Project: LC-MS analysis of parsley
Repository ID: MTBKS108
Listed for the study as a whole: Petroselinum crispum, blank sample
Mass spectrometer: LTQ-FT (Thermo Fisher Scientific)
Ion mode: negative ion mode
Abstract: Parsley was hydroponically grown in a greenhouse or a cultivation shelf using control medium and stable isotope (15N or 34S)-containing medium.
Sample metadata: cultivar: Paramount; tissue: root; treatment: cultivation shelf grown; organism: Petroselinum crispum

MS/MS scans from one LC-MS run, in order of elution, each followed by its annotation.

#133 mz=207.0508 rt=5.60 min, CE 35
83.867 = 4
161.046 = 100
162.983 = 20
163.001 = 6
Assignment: Ion formula C7H11O7-; adduct and structure open. (p = 0.97).
Peak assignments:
161.046 C6H9O5-

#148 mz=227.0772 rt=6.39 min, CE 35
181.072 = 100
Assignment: Ion formula C7H15O8-; adduct and structure open. (p = 0.97).
Peak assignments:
181.072 C6H13O6-

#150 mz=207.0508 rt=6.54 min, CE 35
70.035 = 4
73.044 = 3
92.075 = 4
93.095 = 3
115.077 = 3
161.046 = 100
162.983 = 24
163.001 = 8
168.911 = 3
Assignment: Ion formula C7H11O7-; adduct and structure open. (p = 0.97).
Peak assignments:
161.046 C6H9O5-

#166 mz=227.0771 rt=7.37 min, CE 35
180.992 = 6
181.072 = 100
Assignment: Ion formula C7H15O8-; adduct and structure open. (p = 0.96).
Peak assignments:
181.072 C6H13O6-

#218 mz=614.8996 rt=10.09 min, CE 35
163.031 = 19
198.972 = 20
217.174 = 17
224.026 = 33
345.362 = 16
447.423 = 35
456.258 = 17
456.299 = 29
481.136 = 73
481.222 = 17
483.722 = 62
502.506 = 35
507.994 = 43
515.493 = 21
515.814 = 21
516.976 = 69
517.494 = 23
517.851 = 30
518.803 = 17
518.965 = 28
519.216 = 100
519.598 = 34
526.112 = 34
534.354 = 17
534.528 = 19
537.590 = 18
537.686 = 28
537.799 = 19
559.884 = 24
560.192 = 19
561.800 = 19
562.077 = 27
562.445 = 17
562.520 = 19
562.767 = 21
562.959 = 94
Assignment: No annotation.

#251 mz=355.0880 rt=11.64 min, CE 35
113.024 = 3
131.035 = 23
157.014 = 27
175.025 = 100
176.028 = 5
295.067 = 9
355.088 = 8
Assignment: Ion C12H19O12-, likely [M-H]- of C12H20O12; structure open. (p = 0.98).
Peak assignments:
131.035 C5H7O4-
157.014 C6H5O5-
175.025 C6H7O6-
295.067 C10H15O10-
355.088 C12H19O12- precursor

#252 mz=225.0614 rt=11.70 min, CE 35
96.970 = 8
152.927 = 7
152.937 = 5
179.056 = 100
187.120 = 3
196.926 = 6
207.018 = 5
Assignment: Ion formula C7H13O8-; adduct and structure open. (p = 0.99).
Peak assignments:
179.056 C6H11O6-

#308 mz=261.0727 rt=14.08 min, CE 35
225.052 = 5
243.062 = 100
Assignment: Ion formula C9H13N2O7-; adduct and structure open. (p = 0.96).
Peak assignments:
225.052 C9H9N2O5-
243.062 C9H11N2O6-
Chance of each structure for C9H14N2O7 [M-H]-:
NC(CCC(=O)O)C(=O)NC(CC(=O)O)C(=O)O: 5%
Asp-Glu, NC(CC(=O)O)C(=O)NC(CCC(=O)O)C(=O)O: 5%
Glutamylaspartate, NC(CCC(=O)NC(CC(=O)O)C(=O)O)C(=O)O: 5%
not listed: 85%

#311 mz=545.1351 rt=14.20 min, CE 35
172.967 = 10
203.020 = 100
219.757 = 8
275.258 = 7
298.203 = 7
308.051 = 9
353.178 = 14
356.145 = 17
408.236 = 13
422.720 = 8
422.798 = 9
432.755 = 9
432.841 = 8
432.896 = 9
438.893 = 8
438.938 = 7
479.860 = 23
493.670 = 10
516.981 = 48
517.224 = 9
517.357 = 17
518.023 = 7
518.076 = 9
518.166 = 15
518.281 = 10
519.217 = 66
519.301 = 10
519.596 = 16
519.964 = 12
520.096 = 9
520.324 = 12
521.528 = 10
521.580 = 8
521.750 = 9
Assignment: No annotation.

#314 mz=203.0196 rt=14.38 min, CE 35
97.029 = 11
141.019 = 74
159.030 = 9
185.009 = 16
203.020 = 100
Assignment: Ion C7H7O7-, likely [M-H]- of C7H8O7; structure open. (p = 0.99).
Peak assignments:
97.029 C5H5O2-
141.019 C6H5O4-
159.030 C6H7O5-
185.009 C7H5O6-
203.020 C7H7O7- precursor

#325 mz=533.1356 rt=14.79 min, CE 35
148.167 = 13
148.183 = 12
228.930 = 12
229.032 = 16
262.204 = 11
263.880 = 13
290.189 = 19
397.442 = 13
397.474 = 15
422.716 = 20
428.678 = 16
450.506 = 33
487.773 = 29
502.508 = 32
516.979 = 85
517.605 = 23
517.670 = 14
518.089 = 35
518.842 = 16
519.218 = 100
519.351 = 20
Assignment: Unknown.

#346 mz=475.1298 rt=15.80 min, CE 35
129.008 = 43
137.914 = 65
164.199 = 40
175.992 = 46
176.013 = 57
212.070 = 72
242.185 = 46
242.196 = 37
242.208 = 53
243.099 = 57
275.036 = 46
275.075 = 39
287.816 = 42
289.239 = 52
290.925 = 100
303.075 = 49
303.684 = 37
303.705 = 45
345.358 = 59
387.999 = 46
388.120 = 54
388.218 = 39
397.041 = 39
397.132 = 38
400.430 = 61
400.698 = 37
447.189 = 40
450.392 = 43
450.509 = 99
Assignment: Not annotated.

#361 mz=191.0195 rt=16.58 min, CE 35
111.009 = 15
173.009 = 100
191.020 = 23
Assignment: Ion formula C6H7O7-; adduct and structure open. (p = 1.00).
Peak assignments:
111.009 C5H3O3-
173.009 C6H5O6-
191.020 C6H7O7- precursor
Chance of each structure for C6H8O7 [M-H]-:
Citric acid, O=C(O)CC(O)(CC(=O)O)C(=O)O: 7%
Isocitric acid, O=C(O)CC(C(=O)O)C(O)C(=O)O: 7%
Glucaro-1,4-lactone, O=C1OC(C(O)C(=O)O)C(O)C1O: 6%
not listed: 80%

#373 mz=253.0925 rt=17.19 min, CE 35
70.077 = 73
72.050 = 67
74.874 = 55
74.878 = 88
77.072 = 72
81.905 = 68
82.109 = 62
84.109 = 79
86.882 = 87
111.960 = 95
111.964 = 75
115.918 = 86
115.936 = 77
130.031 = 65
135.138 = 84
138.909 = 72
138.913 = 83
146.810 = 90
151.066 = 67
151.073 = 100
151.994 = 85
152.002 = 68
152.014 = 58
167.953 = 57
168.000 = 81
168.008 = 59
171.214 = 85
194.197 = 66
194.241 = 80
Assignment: No annotation.

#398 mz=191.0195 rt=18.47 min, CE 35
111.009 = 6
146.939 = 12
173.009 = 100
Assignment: Ion formula C6H7O7-; adduct and structure open. (p = 1.00).
Peak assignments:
111.009 C5H3O3-
173.009 C6H5O6-
Chance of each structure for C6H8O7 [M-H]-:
Citric acid, O=C(O)CC(O)(CC(=O)O)C(=O)O: 7%
Isocitric acid, O=C(O)CC(C(=O)O)C(O)C(=O)O: 7%
Glucaro-1,4-lactone, O=C1OC(C(O)C(=O)O)C(O)C1O: 6%
not listed: 80%

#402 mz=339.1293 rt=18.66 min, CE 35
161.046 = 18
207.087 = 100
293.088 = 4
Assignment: Ion formula C13H23O10-; adduct and structure open. (p = 0.94).
Peak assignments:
161.046 C6H9O5-
207.087 C8H15O6-

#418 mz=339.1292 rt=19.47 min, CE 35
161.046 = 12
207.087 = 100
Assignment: Ion formula C13H23O10-; adduct and structure open. (p = 0.94).
Peak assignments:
161.046 C6H9O5-
207.087 C8H15O6-

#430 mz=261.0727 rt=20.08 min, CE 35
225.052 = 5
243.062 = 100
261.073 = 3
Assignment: Ion formula C9H13N2O7-; adduct and structure open. (p = 0.96).
Peak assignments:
225.052 C9H9N2O5-
243.062 C9H11N2O6-
261.073 C9H13N2O7- precursor
Chance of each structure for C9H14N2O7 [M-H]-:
NC(CCC(=O)O)C(=O)NC(CC(=O)O)C(=O)O: 5%
Asp-Glu, NC(CC(=O)O)C(=O)NC(CCC(=O)O)C(=O)O: 5%
Glutamylaspartate, NC(CCC(=O)NC(CC(=O)O)C(=O)O)C(=O)O: 5%
not listed: 85%
